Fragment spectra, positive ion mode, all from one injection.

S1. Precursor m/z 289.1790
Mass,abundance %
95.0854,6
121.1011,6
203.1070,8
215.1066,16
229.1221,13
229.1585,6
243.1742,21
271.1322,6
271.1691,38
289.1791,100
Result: Ion formula C18H25O3+; adduct and structure open. (p = 0.98). Observed at 17.7 min.
Peaks:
- 95.0854 = C7H11+
- 121.1011 = C9H13+
- 203.1070 = C13H15O2+
- 215.1066 = C14H15O2+
- 229.1221 = C15H17O2+
- 229.1585 = C16H21O+
- 243.1742 = C17H23O+
- 271.1691 = C18H23O2+
- 289.1791 = C18H25O3+ (precursor)

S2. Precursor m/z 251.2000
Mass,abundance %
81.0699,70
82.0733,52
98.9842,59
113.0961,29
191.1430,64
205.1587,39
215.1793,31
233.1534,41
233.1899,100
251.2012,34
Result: Ion formula C16H27O2+; adduct and structure open. (p = 1.00). Observed at 17.7 min.
Peaks:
- 81.0699 = C6H9+
- 113.0961 = C7H13O+
- 191.1430 = C13H19O+
- 205.1587 = C14H21O+
- 215.1793 = C16H23+
- 233.1899 = C16H25O+
- 251.2012 = C16H27O2+ (precursor)

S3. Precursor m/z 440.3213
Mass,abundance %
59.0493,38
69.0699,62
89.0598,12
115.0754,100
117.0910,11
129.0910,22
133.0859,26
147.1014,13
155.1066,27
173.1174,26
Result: Likely formula C21H42O8 ([M+NH4]+, ion C21H46NO8+). (p = 0.96). Observed at 17.7 min.
Peaks:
- 59.0493 = C3H7O+
- 69.0699 = C5H9+
- 89.0598 = C4H9O2+
- 115.0754 = C6H11O2+
- 117.0910 = C6H13O2+
- 129.0910 = C7H13O2+
- 133.0859 = C6H13O3+
- 147.1014 = C7H15O3+
- 155.1066 = C9H15O2+
- 173.1174 = C9H17O3+

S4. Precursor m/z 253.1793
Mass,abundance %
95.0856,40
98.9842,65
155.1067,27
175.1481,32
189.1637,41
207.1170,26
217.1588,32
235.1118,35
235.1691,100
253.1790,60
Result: Likely formula C15H24O3 ([M+H]+, ion C15H25O3+). (p = 0.91). Observed at 17.8 min.
Peaks:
- 95.0856 = C7H11+
- 155.1067 = C9H15O2+
- 175.1481 = C13H19+
- 189.1637 = C14H21+
- 217.1588 = C15H21O+
- 235.1691 = C15H23O2+
- 253.1790 = C15H25O3+ (precursor)

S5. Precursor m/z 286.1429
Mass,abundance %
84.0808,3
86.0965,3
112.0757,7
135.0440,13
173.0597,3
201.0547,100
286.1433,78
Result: C17H19NO3, seen as [M+H]+. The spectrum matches Piperine, O=C(C=CC=Cc1ccc2c(c1)OCO2)N1CCCCC1 (MSI level 2). Observed at 17.8 min.
Peaks:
- 84.0808 = C5H10N+ tetrahydropyridinium (piperidine type)
- 86.0965 = C5H12N+
- 112.0757 = C6H10NO+
- 135.0440 = C8H7O2+
- 173.0597 = C11H9O2+
- 201.0547 = C12H9O3+
- 286.1433 = C17H20NO3+ (precursor)

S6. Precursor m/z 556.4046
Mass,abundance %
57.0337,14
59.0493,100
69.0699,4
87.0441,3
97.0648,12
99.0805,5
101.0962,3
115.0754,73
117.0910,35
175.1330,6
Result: Likely formula C27H54O10 ([M+NH4]+, ion C27H58NO10+). (p = 0.95). Observed at 17.8 min.
Peaks:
- 57.0337 = C3H5O+
- 59.0493 = C3H7O+
- 97.0648 = C6H9O+
- 99.0805 = C6H11O+
- 115.0754 = C6H11O2+
- 117.0910 = C6H13O2+
- 175.1330 = C9H19O3+
Candidates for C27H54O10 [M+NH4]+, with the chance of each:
- CC(O)COC(C)COC(C)COC(C)COC(C)COC(C)COC(C)COC(C)COCC1CO1 (in silico) 11%
- CC(CO)OCC(C)OCC(C)OCC(C)OCC(C)OCC(C)OCC(C)OCC(C)OCC1CO1 (in silico) 3%
- not listed 86%

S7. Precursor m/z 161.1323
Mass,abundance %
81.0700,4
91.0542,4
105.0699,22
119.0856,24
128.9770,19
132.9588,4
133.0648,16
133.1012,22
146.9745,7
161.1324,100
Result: Ion formula C12H17+; adduct and structure open. (p = 1.00). Observed at 17.8 min.
Peaks:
- 81.0700 = C6H9+
- 91.0542 = C7H7+
- 105.0699 = C8H9+
- 119.0856 = C9H11+
- 133.1012 = C10H13+
- 161.1324 = C12H17+ (precursor)
Candidates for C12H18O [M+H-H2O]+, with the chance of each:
- 1-ethenyl-2-methyl-5-prop-1-en-2-ylcyclohex-2-en-1-ol, C=CC1(O)CC(C(=C)C)CC=C1C 6%
- 3-(6,6-dimethyl-2-bicyclo[3.1.1]hept-2-enyl)prop-2-en-1-ol, CC1(C)C2CC=C(C=CCO)C1C2 4%
- not listed 90%

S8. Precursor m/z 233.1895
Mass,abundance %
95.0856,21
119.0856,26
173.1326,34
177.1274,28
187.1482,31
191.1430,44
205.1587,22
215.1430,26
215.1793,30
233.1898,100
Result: Ion formula C16H25O+; adduct and structure open. (p = 1.00). Observed at 17.8 min.
Peaks:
- 95.0856 = C7H11+
- 119.0856 = C9H11+
- 173.1326 = C13H17+
- 177.1274 = C12H17O+
- 187.1482 = C14H19+
- 191.1430 = C13H19O+
- 205.1587 = C14H21O+
- 215.1793 = C16H23+
- 233.1898 = C16H25O+ (precursor)

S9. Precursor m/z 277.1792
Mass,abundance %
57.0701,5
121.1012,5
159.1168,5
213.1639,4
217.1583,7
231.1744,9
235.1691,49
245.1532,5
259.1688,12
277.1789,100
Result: Ion formula C17H25O3+; adduct and structure open. (p = 0.99). Observed at 17.8 min.
Peaks:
- 57.0701 = C4H9+
- 121.1012 = C9H13+
- 159.1168 = C12H15+
- 213.1639 = C16H21+
- 217.1583 = C15H21O+
- 231.1744 = C16H23O+
- 235.1691 = C15H23O2+
- 245.1532 = C16H21O2+
- 259.1688 = C17H23O2+
- 277.1789 = C17H25O3+ (precursor)

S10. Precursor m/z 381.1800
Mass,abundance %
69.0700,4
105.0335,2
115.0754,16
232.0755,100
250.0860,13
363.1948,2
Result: Likely formula C22H21NO4 ([M+NH4]+, ion C22H25N2O4+). (p = 0.99). Observed at 17.9 min.
Peaks:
- 115.0754 = C6H11O2+
- 232.0755 = C16H10NO+
- 250.0860 = C16H12NO2+
Candidates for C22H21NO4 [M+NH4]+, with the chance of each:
- CCC(COC(=O)C(C#N)=C(c1ccccc1)c1ccccc1)CC(=O)O 35%
- N#CC(C(=O)OCCCCCC(=O)O)=C(c1ccccc1)c1ccccc1 (in silico) 13%
- not listed 52%

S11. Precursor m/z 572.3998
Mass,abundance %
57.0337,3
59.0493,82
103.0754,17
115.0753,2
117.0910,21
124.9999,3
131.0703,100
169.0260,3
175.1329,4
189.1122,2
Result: Likely formula C27H54O11 ([M+NH4]+, ion C27H58NO11+). (p = 0.99). Observed at 17.9 min.
Peaks:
- 59.0493 = C3H7O+
- 103.0754 = C5H11O2+
- 117.0910 = C6H13O2+
- 131.0703 = C6H11O3+
- 175.1329 = C9H19O3+
Candidates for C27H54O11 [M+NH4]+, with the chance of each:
- CC(O)COC(C)COC(C)COC(C)COC(C)COC(C)COC(C)COC(C)COC(C)C(=O)O (in silico) 10%
- CC(O)COC(C)COC(C)COC(C)C(=O)OC(C)COC(C)COC(C)COC(C)COC(C)CO 8%
- CC(O)COC(C)COC(C)COC(C)COC(C)COC(C)COC(C)COC(C)COCCC(=O)O 7%
- not listed 75%

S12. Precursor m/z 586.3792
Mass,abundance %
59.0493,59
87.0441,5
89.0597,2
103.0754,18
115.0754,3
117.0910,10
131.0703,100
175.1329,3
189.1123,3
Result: Likely formula C27H52O12 ([M+NH4]+, ion C27H56NO12+). (p = 0.96). Observed at 17.9 min.
Peaks:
- 59.0493 = C3H7O+
- 87.0441 = C4H7O2+
- 103.0754 = C5H11O2+
- 117.0910 = C6H13O2+
- 131.0703 = C6H11O3+

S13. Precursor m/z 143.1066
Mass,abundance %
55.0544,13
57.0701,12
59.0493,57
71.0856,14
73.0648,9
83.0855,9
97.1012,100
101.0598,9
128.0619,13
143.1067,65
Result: Ion formula C8H15O2+; adduct and structure open. (p = 1.00). Observed at 17.9 min.
Peaks:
- 55.0544 = C4H7+
- 57.0701 = C4H9+
- 59.0493 = C3H7O+
- 71.0856 = C5H11+
- 73.0648 = C4H9O+
- 83.0855 = C6H11+
- 97.1012 = C7H13+
- 101.0598 = C5H9O2+
- 143.1067 = C8H15O2+ (precursor)

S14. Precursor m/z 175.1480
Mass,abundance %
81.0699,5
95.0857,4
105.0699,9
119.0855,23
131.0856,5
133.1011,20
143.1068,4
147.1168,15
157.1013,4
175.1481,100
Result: Ion formula C13H19+; adduct and structure open. (p = 1.00). Observed at 18.0 min.
Peaks:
- 81.0699 = C6H9+
- 95.0857 = C7H11+
- 105.0699 = C8H9+
- 119.0855 = C9H11+
- 131.0856 = C10H11+
- 133.1011 = C10H13+
- 147.1168 = C11H15+
- 175.1481 = C13H19+ (precursor)
Candidates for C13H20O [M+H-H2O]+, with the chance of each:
- 2,5,5-trimethyl-1,3,6,7-tetrahydronaphthalen-2-ol, CC1(O)CC=C2C(=CCCC2(C)C)C1 12%
- CC1=CC2=CC(O)CC(C)(C)C2CC1 (in silico) 3%
- not listed 85%

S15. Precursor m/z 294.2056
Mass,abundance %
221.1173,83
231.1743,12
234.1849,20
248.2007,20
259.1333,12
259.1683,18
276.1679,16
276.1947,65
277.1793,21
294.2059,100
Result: Ion formula C17H28NO3+; adduct and structure open. (p = 1.00). Observed at 18.0 min.
Peaks:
- 221.1173 = C13H17O3+
- 231.1743 = C16H23O+
- 234.1849 = C15H24NO+
- 248.2007 = C16H26NO+
- 259.1683 = C17H23O2+
- 276.1947 = C17H26NO2+
- 277.1793 = C17H25O3+
- 294.2059 = C17H28NO3+ (precursor)

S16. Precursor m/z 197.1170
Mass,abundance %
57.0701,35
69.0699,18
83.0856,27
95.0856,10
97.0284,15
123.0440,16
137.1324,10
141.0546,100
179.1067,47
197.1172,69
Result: Ion formula C11H17O3+; adduct and structure open. (p = 1.00). Observed at 18.0 min.
Peaks:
- 57.0701 = C4H9+
- 69.0699 = C5H9+
- 83.0856 = C6H11+
- 95.0856 = C7H11+
- 97.0284 = C5H5O2+
- 123.0440 = C7H7O2+
- 141.0546 = C7H9O3+
- 179.1067 = C11H15O2+
- 197.1172 = C11H17O3+ (precursor)

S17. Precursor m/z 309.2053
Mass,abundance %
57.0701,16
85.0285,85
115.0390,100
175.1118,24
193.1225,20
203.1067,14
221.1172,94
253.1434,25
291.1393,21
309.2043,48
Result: Ion formula C18H29O4+; adduct and structure open. (p = 0.99). Observed at 18.0 min.
Peaks:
- 57.0701 = C4H9+
- 85.0285 = C4H5O2+
- 115.0390 = C5H7O3+
- 175.1118 = C12H15O+
- 193.1225 = C12H17O2+
- 221.1172 = C13H17O3+
- 253.1434 = C14H21O4+
- 309.2043 = C18H29O4+ (precursor)

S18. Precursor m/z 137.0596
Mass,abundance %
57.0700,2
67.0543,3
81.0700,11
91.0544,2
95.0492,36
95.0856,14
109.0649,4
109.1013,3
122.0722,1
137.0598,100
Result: Ion formula C8H9O2+; adduct and structure open. (p = 1.00). Observed at 18.0 min.
Peaks:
- 67.0543 = C5H7+
- 81.0700 = C6H9+
- 91.0544 = C7H7+
- 95.0492 = C6H7O+
- 109.0649 = C7H9O+
- 137.0598 = C8H9O2+ (precursor)

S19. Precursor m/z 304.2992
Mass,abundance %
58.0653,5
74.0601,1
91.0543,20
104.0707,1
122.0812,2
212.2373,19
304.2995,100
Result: [M]+ of C21H38N: Benzododecinium, CCCCCCCCCCCC[N+](C)(C)Cc1ccccc1, or an isomer much like it. (p = 0.96). Observed at 18.1 min.
Peaks:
- 58.0653 = C3H8N+
- 91.0543 = C7H7+
- 212.2373 = C14H30N+
- 304.2995 = C21H38N+ (precursor)
Candidates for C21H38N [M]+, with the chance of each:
- Benzododecinium, CCCCCCCCCCCC[N+](C)(C)Cc1ccccc1 96%
- not listed 4%

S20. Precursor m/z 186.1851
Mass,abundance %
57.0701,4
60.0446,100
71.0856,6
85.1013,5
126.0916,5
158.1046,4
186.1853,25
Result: Likely formula C11H23NO ([M+H]+, ion C11H24NO+). (p = 0.99). Observed at 18.1 min.
Peaks:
- 60.0446 = C2H6NO+
- 71.0856 = C5H11+
- 85.1013 = C6H13+
- 186.1853 = C11H24NO+ (precursor)

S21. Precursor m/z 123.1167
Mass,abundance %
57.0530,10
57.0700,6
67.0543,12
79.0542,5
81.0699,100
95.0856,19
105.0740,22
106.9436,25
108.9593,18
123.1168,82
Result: Ion formula C9H15+; adduct and structure open. (p = 0.99). Observed at 18.1 min.
Peaks:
- 57.0700 = C4H9+
- 67.0543 = C5H7+
- 79.0542 = C6H7+
- 81.0699 = C6H9+
- 95.0856 = C7H11+
- 123.1168 = C9H15+ (precursor)

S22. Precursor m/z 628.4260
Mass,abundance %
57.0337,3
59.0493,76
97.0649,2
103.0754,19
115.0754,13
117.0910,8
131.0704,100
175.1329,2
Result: Likely formula C30H58O12 ([M+NH4]+, ion C30H62NO12+). (p = 0.98). Observed at 18.2 min.
Peaks:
- 59.0493 = C3H7O+
- 103.0754 = C5H11O2+
- 115.0754 = C6H11O2+
- 117.0910 = C6H13O2+
- 131.0704 = C6H11O3+

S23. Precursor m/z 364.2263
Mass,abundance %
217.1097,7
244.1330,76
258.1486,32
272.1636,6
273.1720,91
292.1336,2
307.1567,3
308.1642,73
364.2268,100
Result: Likely formula C24H29NO2 ([M+H]+, ion C24H30NO2+). (p = 0.76). Observed at 18.2 min.
Peaks:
- 244.1330 = C15H18NO2+
- 258.1486 = C16H20NO2+
- 272.1636 = C17H22NO2+
- 273.1720 = C17H23NO2+•
- 308.1642 = C20H22NO2+
- 364.2268 = C24H30NO2+ (precursor)

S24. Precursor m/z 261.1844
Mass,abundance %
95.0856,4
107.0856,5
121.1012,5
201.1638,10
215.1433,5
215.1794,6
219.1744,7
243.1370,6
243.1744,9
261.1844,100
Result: Ion formula C17H25O2+; adduct and structure open. (p = 0.99). Observed at 18.2 min.
Peaks:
- 95.0856 = C7H11+
- 107.0856 = C8H11+
- 121.1012 = C9H13+
- 201.1638 = C15H21+
- 215.1433 = C15H19O+
- 215.1794 = C16H23+
- 219.1744 = C15H23O+
- 243.1744 = C17H23O+
- 261.1844 = C17H25O2+ (precursor)

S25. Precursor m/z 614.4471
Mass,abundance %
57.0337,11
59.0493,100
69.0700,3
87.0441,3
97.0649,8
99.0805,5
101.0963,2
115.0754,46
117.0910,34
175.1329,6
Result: Likely formula C30H60O11 ([M+NH4]+, ion C30H64NO11+). (p = 0.96). Observed at 18.2 min.
Peaks:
- 57.0337 = C3H5O+
- 59.0493 = C3H7O+
- 97.0649 = C6H9O+
- 99.0805 = C6H11O+
- 115.0754 = C6H11O2+
- 117.0910 = C6H13O2+
- 175.1329 = C9H19O3+
Candidates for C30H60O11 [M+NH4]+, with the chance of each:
- CC(O)COC(C)COC(C)COC(C)COC(C)COC(C)COC(C)COC(C)COC(C)COCC1CO1 (in silico) 16%
- CC(CO)OCC(C)OCC(C)OCC(C)OCC(C)OCC(C)OCC(C)OCC(C)OCC(C)OCC1CO1 (in silico) 6%
- not listed 78%

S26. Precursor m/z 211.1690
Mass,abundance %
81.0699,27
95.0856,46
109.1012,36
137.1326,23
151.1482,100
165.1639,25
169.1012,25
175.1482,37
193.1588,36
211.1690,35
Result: Ion formula C13H23O2+; adduct and structure open. (p = 1.00). Observed at 18.3 min.
Peaks:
- 81.0699 = C6H9+
- 95.0856 = C7H11+
- 109.1012 = C8H13+
- 137.1326 = C10H17+
- 151.1482 = C11H19+
- 165.1639 = C12H21+
- 175.1482 = C13H19+
- 193.1588 = C13H21O+
- 211.1690 = C13H23O2+ (precursor)

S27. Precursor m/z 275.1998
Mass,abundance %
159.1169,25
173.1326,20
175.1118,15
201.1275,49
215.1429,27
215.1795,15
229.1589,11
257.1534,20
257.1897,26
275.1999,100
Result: Ion formula C18H27O2+; adduct and structure open. (p = 1.00). Observed at 18.3 min.
Peaks:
- 159.1169 = C12H15+
- 173.1326 = C13H17+
- 175.1118 = C12H15O+
- 201.1275 = C14H17O+
- 215.1429 = C15H19O+
- 215.1795 = C16H23+
- 229.1589 = C16H21O+
- 257.1897 = C18H25O+
- 275.1999 = C18H27O2+ (precursor)

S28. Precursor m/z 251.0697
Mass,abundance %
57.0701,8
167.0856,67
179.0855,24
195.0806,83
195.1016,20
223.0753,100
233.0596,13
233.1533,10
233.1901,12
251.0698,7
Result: Likely formula C16H10O3 ([M+H]+, ion C16H11O3+). (p = 0.94). Observed at 18.3 min.
Peaks:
- 167.0856 = C13H11+
- 179.0855 = C14H11+
- 195.0806 = C14H11O+
- 223.0753 = C15H11O2+
- 233.0596 = C16H9O2+
- 251.0698 = C16H11O3+ (precursor)

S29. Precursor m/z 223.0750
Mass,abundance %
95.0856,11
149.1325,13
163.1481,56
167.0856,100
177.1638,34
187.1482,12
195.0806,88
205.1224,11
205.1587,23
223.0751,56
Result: Ion formula C15H11O2+; adduct and structure open. (p = 1.00). Observed at 18.3 min.
Peaks:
- 167.0856 = C13H11+
- 195.0806 = C14H11O+
- 223.0751 = C15H11O2+ (precursor)

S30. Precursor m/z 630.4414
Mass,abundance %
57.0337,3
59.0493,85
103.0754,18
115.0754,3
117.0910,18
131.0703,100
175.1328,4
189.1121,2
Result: Likely formula C30H60O12 ([M+NH4]+, ion C30H64NO12+). (p = 0.96). Observed at 18.3 min.
Peaks:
- 59.0493 = C3H7O+
- 103.0754 = C5H11O2+
- 117.0910 = C6H13O2+
- 131.0703 = C6H11O3+
- 175.1328 = C9H19O3+
Candidates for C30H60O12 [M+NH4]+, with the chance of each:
- CC(O)COC(C)COC(C)COC(C)COC(C)COC(C)COC(C)COC(C)COC(C)COC(C)C(=O)O (in silico) 11%
- CC(O)COC(C)COC(C)COC(C)COC(C)COC(C)COC(C)COC(C)COC(C)COCCC(=O)O 4%
- not listed 85%

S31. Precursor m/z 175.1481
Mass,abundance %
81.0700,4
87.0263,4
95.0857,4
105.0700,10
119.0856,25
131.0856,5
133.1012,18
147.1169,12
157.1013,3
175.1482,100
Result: Ion formula C13H19+; adduct and structure open. (p = 1.00). Observed at 18.3 min.
Peaks:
- 81.0700 = C6H9+
- 95.0857 = C7H11+
- 105.0700 = C8H9+
- 119.0856 = C9H11+
- 131.0856 = C10H11+
- 133.1012 = C10H13+
- 147.1169 = C11H15+
- 175.1482 = C13H19+ (precursor)
Candidates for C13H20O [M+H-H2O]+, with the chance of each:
- 2,5,5-trimethyl-1,3,6,7-tetrahydronaphthalen-2-ol, CC1(O)CC=C2C(=CCCC2(C)C)C1 12%
- CC1=CC2=CC(O)CC(C)(C)C2CC1 (in silico) 3%
- not listed 85%

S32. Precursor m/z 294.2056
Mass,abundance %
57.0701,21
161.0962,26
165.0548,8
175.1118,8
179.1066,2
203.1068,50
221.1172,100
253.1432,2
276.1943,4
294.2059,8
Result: Ion formula C17H28NO3+; adduct and structure open. (p = 1.00). Observed at 18.4 min.
Peaks:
- 57.0701 = C4H9+
- 161.0962 = C11H13O+
- 165.0548 = C9H9O3+
- 175.1118 = C12H15O+
- 221.1172 = C13H17O3+
- 294.2059 = C17H28NO3+ (precursor)

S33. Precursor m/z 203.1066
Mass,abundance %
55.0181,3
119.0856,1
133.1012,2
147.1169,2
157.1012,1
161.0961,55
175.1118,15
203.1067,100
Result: Ion formula C13H15O2+; adduct and structure open. (p = 1.00). Observed at 18.4 min.
Peaks:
- 55.0181 = C3H3O+
- 161.0961 = C11H13O+
- 175.1118 = C12H15O+
- 203.1067 = C13H15O2+ (precursor)

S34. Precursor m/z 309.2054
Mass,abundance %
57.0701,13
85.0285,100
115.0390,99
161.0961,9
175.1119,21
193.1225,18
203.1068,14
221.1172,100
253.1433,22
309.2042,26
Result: Ion formula C18H29O4+; adduct and structure open. (p = 0.97). Observed at 18.4 min.
Peaks:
- 57.0701 = C4H9+
- 85.0285 = C4H5O2+
- 115.0390 = C5H7O3+
- 161.0961 = C11H13O+
- 175.1119 = C12H15O+
- 193.1225 = C12H17O2+
- 221.1172 = C13H17O3+
- 253.1433 = C14H21O4+
- 309.2042 = C18H29O4+ (precursor)

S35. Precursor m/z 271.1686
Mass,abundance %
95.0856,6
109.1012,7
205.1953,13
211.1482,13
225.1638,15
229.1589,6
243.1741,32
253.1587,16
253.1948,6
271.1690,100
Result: Ion formula C18H23O2+; adduct and structure open. (p = 0.99). Observed at 18.5 min.
Peaks:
- 95.0856 = C7H11+
- 109.1012 = C8H13+
- 211.1482 = C16H19+
- 225.1638 = C17H21+
- 229.1589 = C16H21O+
- 243.1741 = C17H23O+
- 253.1587 = C18H21O+
- 271.1690 = C18H23O2+ (precursor)

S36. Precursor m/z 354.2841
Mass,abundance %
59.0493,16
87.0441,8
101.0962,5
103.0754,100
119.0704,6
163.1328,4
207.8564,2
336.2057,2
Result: Likely formula C17H36O6 ([M+NH4]+, ion C17H40NO6+). Likely class: Organooxygen compounds. (p = 0.95). Observed at 18.5 min.
Peaks:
- 59.0493 = C3H7O+
- 87.0441 = C4H7O2+
- 101.0962 = C6H13O+
- 103.0754 = C5H11O2+
- 119.0704 = C5H11O3+
Candidates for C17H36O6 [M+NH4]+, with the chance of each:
- CCCCOCCOCCOCOCCOCCOCCCC 42%
- not listed 58%

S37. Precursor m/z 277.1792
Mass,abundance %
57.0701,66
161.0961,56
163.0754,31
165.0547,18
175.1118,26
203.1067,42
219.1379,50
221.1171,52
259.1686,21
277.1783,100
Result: Ion formula C17H25O3+; adduct and structure open. (p = 0.99). Observed at 18.5 min.
Peaks:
- 57.0701 = C4H9+
- 161.0961 = C11H13O+
- 163.0754 = C10H11O2+
- 165.0547 = C9H9O3+
- 175.1118 = C12H15O+
- 203.1067 = C13H15O2+
- 219.1379 = C14H19O2+
- 221.1171 = C13H17O3+
- 259.1686 = C17H23O2+
- 277.1783 = C17H25O3+ (precursor)

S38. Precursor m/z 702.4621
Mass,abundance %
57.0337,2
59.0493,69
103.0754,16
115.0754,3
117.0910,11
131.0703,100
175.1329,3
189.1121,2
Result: Likely formula C33H64O14 ([M+NH4]+, ion C33H68NO14+). (p = 0.91). Observed at 18.5 min.
Peaks:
- 59.0493 = C3H7O+
- 103.0754 = C5H11O2+
- 117.0910 = C6H13O2+
- 131.0703 = C6H11O3+

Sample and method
Acquired on: Q Exactive HF
Extract: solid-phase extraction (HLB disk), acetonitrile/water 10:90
Setting: river, Luxembourg monitoring
Method: LC-HRMS Q Exactive HF, positive mode
Material: river surface water
Dataset: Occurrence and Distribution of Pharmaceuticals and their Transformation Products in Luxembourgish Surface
